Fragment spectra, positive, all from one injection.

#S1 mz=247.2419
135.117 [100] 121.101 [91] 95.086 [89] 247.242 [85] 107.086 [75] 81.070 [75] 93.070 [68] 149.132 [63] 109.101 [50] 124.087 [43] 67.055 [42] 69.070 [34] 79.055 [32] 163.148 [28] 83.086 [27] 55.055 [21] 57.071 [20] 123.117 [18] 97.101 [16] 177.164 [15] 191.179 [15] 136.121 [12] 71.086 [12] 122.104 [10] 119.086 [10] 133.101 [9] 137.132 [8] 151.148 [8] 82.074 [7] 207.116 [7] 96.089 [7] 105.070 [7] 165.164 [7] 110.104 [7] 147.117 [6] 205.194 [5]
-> Composition C18H31+; not identified further. Estimated probability 1.00. RT 612 s.
Peak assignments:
- 55.055: C4H7+ (loss of C14H24)
- 57.071: C4H9+ (loss of C14H22)
- 67.055: C5H7+ (loss of C13H24)
- 69.070: C5H9+ (loss of C13H22)
- 71.086: C5H11+ (loss of C13H20)
- 79.055: C6H7+ (loss of C12H24)
- 81.070: C6H9+ (loss of C12H22)
- 83.086: C6H11+ (loss of C12H20)
- 93.070: C7H9+ (loss of C11H22)
- 95.086: C7H11+ (loss of C11H20)
- 97.101: C7H13+ (loss of C11H18)
- 105.070: C8H9+ (loss of C10H22)
- 107.086: C8H11+ (loss of C10H20)
- 109.101: C8H13+ (loss of C10H18)
- 119.086: C9H11+ (loss of C9H20)
- 137.132: C10H17+ (loss of C8H14)
- 149.132: C11H17+ (loss of C7H14)
- 151.148: C11H19+ (loss of C7H12)
- 163.148: C12H19+ (loss of C6H12)
- 165.164: C12H21+ (loss of C6H10)
- 177.164: C13H21+ (loss of C5H10)
- 191.179: C14H23+ (loss of C4H8)
- 205.194: C15H25+ (loss of C3H6)
- 247.242: C18H31+ precursor

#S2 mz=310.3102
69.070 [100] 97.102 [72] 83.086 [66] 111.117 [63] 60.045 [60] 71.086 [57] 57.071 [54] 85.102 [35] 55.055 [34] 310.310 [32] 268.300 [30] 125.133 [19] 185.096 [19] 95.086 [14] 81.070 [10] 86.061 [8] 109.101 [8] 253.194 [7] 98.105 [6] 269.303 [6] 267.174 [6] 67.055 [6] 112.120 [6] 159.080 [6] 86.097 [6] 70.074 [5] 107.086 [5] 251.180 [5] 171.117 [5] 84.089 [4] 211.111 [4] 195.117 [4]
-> Composition C20H40NO+; not identified further. Estimated probability 1.00. RT 614 s.
Peak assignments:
- 55.055: C4H7+
- 57.071: C4H9+
- 60.045: C2H6NO+
- 67.055: C5H7+
- 69.070: C5H9+
- 71.086: C5H11+
- 81.070: C6H9+
- 83.086: C6H11+
- 85.102: C6H13+
- 86.061: C4H8NO+
- 86.097: C5H12N+
- 95.086: C7H11+
- 97.102: C7H13+
- 107.086: C8H11+
- 109.101: C8H13+
- 111.117: C8H15+ (loss of C12H25NO)
- 125.133: C9H17+ (loss of C11H23NO)
- 268.300: C18H38N+ (loss of C2H2O)
- 310.310: C20H40NO+ precursor

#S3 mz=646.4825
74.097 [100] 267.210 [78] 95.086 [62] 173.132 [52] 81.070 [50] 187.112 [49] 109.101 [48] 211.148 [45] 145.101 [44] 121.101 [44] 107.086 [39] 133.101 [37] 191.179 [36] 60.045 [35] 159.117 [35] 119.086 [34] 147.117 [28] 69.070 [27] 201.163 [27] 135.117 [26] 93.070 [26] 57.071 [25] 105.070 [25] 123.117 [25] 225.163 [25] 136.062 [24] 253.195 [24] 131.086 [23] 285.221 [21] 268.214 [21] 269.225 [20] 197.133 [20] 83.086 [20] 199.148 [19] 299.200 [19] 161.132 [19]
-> Composition C42H64NO4+; not identified further. Estimated probability 0.92. RT 614 s.
Peak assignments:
- 57.071: C4H9+
- 69.070: C5H9+
- 81.070: C6H9+
- 83.086: C6H11+
- 93.070: C7H9+
- 95.086: C7H11+
- 105.070: C8H9+
- 107.086: C8H11+
- 109.101: C8H13+
- 119.086: C9H11+
- 161.132: C12H17+
- 187.112: C13H15O+
- 191.179: C14H23+
- 197.133: C15H17+
- 199.148: C15H19+
- 201.163: C15H21+
- 211.148: C16H19+
- 225.163: C17H21+
- 253.195: C19H25+
- 267.210: C20H27+
- 285.221: C20H29O+
- 299.200: C20H27O2+

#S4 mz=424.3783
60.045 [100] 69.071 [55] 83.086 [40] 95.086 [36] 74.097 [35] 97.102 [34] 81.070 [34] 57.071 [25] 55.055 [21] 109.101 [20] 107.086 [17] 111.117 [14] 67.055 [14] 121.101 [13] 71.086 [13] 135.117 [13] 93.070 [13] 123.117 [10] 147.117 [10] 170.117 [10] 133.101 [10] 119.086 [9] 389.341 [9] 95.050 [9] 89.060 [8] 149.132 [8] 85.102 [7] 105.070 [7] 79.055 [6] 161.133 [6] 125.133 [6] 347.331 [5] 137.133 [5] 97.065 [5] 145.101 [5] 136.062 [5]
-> Composition C26H50NO3+; not identified further. Estimated probability 0.94. RT 616 s.
Peak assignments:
- 55.055: C4H7+
- 57.071: C4H9+
- 60.045: C2H6NO+
- 67.055: C5H7+
- 69.071: C5H9+
- 71.086: C5H11+
- 74.097: C4H12N+
- 79.055: C6H7+
- 81.070: C6H9+
- 83.086: C6H11+
- 85.102: C6H13+
- 93.070: C7H9+
- 95.050: C6H7O+
- 95.086: C7H11+
- 97.065: C6H9O+
- 97.102: C7H13+
- 105.070: C8H9+
- 107.086: C8H11+
- 109.101: C8H13+
- 111.117: C8H15+
- 119.086: C9H11+
- 125.133: C9H17+
- 137.133: C10H17+
- 149.132: C11H17+
- 161.133: C12H17+
- 170.117: C9H16NO2+
- 347.331: C24H43O+ (loss of C2H7NO2)
- 389.341: C26H45O2+ (loss of H2O + NH3)

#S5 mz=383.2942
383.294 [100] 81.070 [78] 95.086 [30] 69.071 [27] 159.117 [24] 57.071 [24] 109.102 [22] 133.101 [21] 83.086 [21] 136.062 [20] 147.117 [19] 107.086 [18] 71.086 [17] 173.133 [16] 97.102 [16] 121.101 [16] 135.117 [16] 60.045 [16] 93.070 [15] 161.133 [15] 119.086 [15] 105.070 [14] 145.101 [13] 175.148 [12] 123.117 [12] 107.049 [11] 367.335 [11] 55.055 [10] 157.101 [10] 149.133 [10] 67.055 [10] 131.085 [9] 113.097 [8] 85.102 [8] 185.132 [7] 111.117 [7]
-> Composition C26H39O2+; not identified further. Estimated probability 0.99. RT 617 s.
Peak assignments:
- 55.055: C4H7+
- 57.071: C4H9+
- 67.055: C5H7+
- 69.071: C5H9+
- 71.086: C5H11+
- 81.070: C6H9+
- 83.086: C6H11+
- 85.102: C6H13+
- 93.070: C7H9+
- 95.086: C7H11+
- 97.102: C7H13+
- 105.070: C8H9+
- 107.049: C7H7O+
- 107.086: C8H11+
- 109.102: C8H13+
- 111.117: C8H15+
- 113.097: C7H13O+
- 119.086: C9H11+
- 149.133: C11H17+
- 161.133: C12H17+
- 175.148: C13H19+
- 185.132: C14H17+ (loss of C12H22O2)
- 383.294: C26H39O2+ precursor

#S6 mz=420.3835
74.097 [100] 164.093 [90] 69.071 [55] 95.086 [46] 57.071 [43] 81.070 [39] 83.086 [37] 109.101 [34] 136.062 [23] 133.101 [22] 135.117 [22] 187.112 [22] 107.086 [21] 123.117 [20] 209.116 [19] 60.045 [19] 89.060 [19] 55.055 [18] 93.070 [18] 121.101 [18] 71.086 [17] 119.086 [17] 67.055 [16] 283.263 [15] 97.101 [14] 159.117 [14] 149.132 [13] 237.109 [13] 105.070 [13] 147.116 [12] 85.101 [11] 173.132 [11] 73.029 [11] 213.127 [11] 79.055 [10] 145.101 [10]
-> Composition C27H50NO2+; not identified further. Estimated probability 0.99. RT 619 s.
Peak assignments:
- 55.055: C4H7+
- 57.071: C4H9+
- 67.055: C5H7+
- 69.071: C5H9+
- 71.086: C5H11+
- 73.029: C3H5O2+
- 79.055: C6H7+
- 81.070: C6H9+
- 83.086: C6H11+
- 85.101: C6H13+
- 93.070: C7H9+
- 95.086: C7H11+
- 97.101: C7H13+
- 105.070: C8H9+
- 107.086: C8H11+
- 109.101: C8H13+
- 119.086: C9H11+
- 149.132: C11H17+
- 187.112: C13H15O+
- 283.263: C18H35O2+ (loss of C9H15N)

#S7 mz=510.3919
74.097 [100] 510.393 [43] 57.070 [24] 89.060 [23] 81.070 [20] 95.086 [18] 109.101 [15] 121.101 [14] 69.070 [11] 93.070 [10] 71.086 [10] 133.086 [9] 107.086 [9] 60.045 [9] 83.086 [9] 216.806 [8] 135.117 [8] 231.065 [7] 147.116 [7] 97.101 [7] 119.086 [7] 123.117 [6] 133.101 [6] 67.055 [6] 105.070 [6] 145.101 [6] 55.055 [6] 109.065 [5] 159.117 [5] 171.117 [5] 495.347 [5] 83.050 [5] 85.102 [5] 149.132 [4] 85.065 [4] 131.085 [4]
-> Composition C31H53NNaO3+; not identified further. Another ion of the same compound would help confirm this. Estimated probability 0.94. RT 620 s.
Peak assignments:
- 55.055: C4H7+
- 57.070: C4H9+
- 60.045: C2H6NO+
- 67.055: C5H7+
- 69.070: C5H9+
- 71.086: C5H11+
- 74.097: C4H12N+
- 81.070: C6H9+
- 83.050: C5H7O+
- 83.086: C6H11+
- 85.065: C5H9O+
- 85.102: C6H13+
- 93.070: C7H9+
- 95.086: C7H11+
- 97.101: C7H13+
- 105.070: C8H9+
- 107.086: C8H11+
- 109.065: C7H9O+
- 109.101: C8H13+
- 119.086: C9H11+
- 149.132: C11H17+
- 510.393: C31H53NNaO3+ precursor

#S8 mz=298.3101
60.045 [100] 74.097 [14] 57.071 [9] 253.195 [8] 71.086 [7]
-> Likely formula C19H39NO ([M+H]+, ion C19H40NO+). Estimated probability 0.93. RT 623 s.
Peak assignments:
- 57.071: C4H9+
- 60.045: C2H6NO+
- 71.086: C5H11+
- 74.097: C4H12N+
Ranked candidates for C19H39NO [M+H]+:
- N-heptadecan-2-ylacetamide, CCCCCCCCCCCCCCCC(C)NC(C)=O 0.11
- N-heptadecylacetamide, CCCCCCCCCCCCCCCCCNC(C)=O 0.05
- not listed 0.84

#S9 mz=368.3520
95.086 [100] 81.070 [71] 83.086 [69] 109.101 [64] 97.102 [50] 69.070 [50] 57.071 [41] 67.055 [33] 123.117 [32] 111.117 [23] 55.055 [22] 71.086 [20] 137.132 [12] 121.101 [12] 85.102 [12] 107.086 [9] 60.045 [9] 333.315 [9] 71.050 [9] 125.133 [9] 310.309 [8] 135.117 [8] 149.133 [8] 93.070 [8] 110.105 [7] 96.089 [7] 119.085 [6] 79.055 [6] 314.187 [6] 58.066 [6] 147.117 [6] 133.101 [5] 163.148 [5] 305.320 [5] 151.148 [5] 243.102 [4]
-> Composition C23H46NO2+; not identified further. Estimated probability 0.99. RT 623 s.
Peak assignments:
- 55.055: C4H7+
- 57.071: C4H9+
- 58.066: C3H8N+
- 60.045: C2H6NO+
- 67.055: C5H7+
- 69.070: C5H9+
- 71.050: C4H7O+
- 71.086: C5H11+
- 79.055: C6H7+
- 81.070: C6H9+
- 83.086: C6H11+
- 85.102: C6H13+
- 93.070: C7H9+
- 95.086: C7H11+
- 97.102: C7H13+
- 107.086: C8H11+
- 109.101: C8H13+
- 111.117: C8H15+
- 119.085: C9H11+
- 125.133: C9H17+
- 137.132: C10H17+
- 149.133: C11H17+
- 151.148: C11H19+
- 163.148: C12H19+
- 305.320: C22H41+ (loss of CH5NO2)
- 333.315: C23H41O+ (loss of H2O + NH3)

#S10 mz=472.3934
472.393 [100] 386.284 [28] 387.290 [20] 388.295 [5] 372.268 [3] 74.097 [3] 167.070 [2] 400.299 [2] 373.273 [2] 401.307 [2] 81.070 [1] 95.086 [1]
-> No confident match or formula. RT 631 s.

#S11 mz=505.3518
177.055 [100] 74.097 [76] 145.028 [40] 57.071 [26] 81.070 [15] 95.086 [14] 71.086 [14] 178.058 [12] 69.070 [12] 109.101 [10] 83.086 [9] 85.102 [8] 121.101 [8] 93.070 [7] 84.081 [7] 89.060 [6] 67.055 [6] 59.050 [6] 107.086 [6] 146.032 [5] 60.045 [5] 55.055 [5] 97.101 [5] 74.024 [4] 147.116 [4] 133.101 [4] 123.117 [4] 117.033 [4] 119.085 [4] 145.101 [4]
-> Likely formula C30H48O6 ([M+H]+, ion C30H49O6+). Estimated probability 0.96. RT 631 s.
Peak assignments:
- 55.055: C4H7+
- 57.071: C4H9+
- 59.050: C3H7O+
- 67.055: C5H7+
- 69.070: C5H9+
- 71.086: C5H11+
- 81.070: C6H9+
- 83.086: C6H11+
- 85.102: C6H13+
- 93.070: C7H9+
- 95.086: C7H11+
- 97.101: C7H13+
- 107.086: C8H11+
- 109.101: C8H13+
- 117.033: C8H5O+
- 119.085: C9H11+
- 145.028: C9H5O2+
- 177.055: C10H9O3+

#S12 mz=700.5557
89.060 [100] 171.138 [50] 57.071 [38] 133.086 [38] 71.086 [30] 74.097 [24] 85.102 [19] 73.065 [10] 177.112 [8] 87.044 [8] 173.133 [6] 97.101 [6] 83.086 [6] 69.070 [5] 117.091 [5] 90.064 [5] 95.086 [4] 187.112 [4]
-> Composition C36H78NO11+; not identified further. Estimated probability 0.99. RT 633 s.
Peak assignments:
- 57.071: C4H9+
- 69.070: C5H9+
- 71.086: C5H11+
- 73.065: C4H9O+
- 83.086: C6H11+
- 85.102: C6H13+
- 87.044: C4H7O2+
- 89.060: C4H9O2+
- 95.086: C7H11+
- 97.101: C7H13+
- 117.091: C6H13O2+
- 171.138: C10H19O2+
- 177.112: C8H17O4+
- 187.112: C13H15O+

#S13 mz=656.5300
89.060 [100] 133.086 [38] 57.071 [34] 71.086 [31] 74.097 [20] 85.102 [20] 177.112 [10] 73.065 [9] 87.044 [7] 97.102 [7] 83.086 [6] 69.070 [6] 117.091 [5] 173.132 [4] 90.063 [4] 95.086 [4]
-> Composition C34H74NO10+; not identified further. Class: Organooxygen compounds. Estimated probability 1.00. RT 634 s.
Peak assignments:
- 57.071: C4H9+
- 69.070: C5H9+
- 71.086: C5H11+
- 73.065: C4H9O+
- 83.086: C6H11+
- 85.102: C6H13+
- 87.044: C4H7O2+
- 95.086: C7H11+
- 97.102: C7H13+
- 117.091: C6H13O2+

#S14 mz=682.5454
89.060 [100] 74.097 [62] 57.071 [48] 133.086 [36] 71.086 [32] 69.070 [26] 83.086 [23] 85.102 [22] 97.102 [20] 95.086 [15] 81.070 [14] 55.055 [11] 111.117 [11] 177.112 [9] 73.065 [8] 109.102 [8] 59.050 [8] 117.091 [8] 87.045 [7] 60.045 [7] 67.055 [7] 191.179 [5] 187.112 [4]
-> Composition C36H76NO10+; not identified further. Another ion of the same compound would help confirm this. Estimated probability 0.92. RT 637 s.
Peak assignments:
- 55.055: C4H7+
- 57.071: C4H9+
- 59.050: C3H7O+
- 60.045: C2H6NO+
- 67.055: C5H7+
- 69.070: C5H9+
- 71.086: C5H11+
- 73.065: C4H9O+
- 74.097: C4H12N+
- 81.070: C6H9+
- 83.086: C6H11+
- 85.102: C6H13+
- 87.045: C4H7O2+
- 95.086: C7H11+
- 97.102: C7H13+
- 109.102: C8H13+
- 111.117: C8H15+
- 117.091: C6H13O2+
- 187.112: C13H15O+
- 191.179: C14H23+

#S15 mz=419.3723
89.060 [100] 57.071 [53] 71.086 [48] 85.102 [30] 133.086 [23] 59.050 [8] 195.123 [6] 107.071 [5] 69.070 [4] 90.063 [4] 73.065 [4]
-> Likely formula C24H50O5 ([M+H]+, ion C24H51O5+). Class: Organooxygen compounds. Estimated probability 0.98. RT 638 s.
Peak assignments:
- 57.071: C4H9+
- 59.050: C3H7O+
- 69.070: C5H9+
- 71.086: C5H11+
- 73.065: C4H9O+
- 85.102: C6H13+
- 107.071: C4H11O3+
- 195.123: C8H19O5+
Ranked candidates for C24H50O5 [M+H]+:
- 2-[2-[2-(2-hexadecoxyethoxy)ethoxy]ethoxy]ethanol, CCCCCCCCCCCCCCCCOCCOCCOCCOCCO 0.49
- not listed 0.51

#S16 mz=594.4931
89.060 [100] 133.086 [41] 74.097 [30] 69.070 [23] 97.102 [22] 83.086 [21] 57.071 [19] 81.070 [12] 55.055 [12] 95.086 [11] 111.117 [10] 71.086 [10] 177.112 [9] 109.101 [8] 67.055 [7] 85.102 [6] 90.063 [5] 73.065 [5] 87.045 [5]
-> Composition C32H68NO8+; not identified further. Class: Organooxygen compounds. Estimated probability 0.91. RT 638 s.
Peak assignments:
- 55.055: C4H7+
- 57.071: C4H9+
- 67.055: C5H7+
- 69.070: C5H9+
- 71.086: C5H11+
- 73.065: C4H9O+
- 81.070: C6H9+
- 83.086: C6H11+
- 85.102: C6H13+
- 87.045: C4H7O2+
- 95.086: C7H11+
- 97.102: C7H13+
- 109.101: C8H13+
- 111.117: C8H15+

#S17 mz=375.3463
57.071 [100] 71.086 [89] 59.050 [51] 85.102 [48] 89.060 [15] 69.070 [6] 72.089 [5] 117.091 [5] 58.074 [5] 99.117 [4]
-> Likely formula C22H46O4 ([M+H]+, ion C22H47O4+). Estimated probability 0.99. RT 640 s.
Peak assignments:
- 57.071: C4H9+
- 59.050: C3H7O+
- 69.070: C5H9+
- 71.086: C5H11+
- 85.102: C6H13+
- 99.117: C7H15+
- 117.091: C6H13O2+
Ranked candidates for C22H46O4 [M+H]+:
- 2-[2-[2-(11-methyldodecoxy)propoxy]propoxy]propan-1-ol, CC(C)CCCCCCCCCCOC(C)COC(C)COC(C)CO 0.09
- CCCCCCCCCCCCCOCC(C)OCC(C)OCC(C)O (in silico) 0.07
- not listed 0.84

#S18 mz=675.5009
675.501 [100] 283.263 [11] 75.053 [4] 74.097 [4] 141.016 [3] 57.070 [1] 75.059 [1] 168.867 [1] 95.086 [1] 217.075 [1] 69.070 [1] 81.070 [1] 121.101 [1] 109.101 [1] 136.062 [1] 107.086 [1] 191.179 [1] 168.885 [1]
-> Likely formula C35H72O10 ([M+Na]+, ion C35H72NaO10+). Class: Organooxygen compounds. Another ion of the same compound would help confirm this. Estimated probability 0.92. RT 640 s.
Peak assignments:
- 57.070: C4H9+
- 69.070: C5H9+
- 81.070: C6H9+
- 95.086: C7H11+
- 107.086: C8H11+
- 109.101: C8H13+
- 191.179: C14H23+
- 283.263: C18H35O2+
- 675.501: C35H72NaO10+ precursor

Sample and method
Source given for the study: environmental samples
Acquired on: Q Exactive HF
Study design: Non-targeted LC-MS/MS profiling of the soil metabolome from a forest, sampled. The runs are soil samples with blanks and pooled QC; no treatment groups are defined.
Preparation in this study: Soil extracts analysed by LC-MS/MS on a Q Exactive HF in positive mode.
Setting: forest
Material: forest soil
Method: positive mode LC-MS/MS, Q Exactive HF
Project: Tuebingen Forest Soil Meta-Metabolome
Keywords: Soil, Meta-Metabolome
Accession: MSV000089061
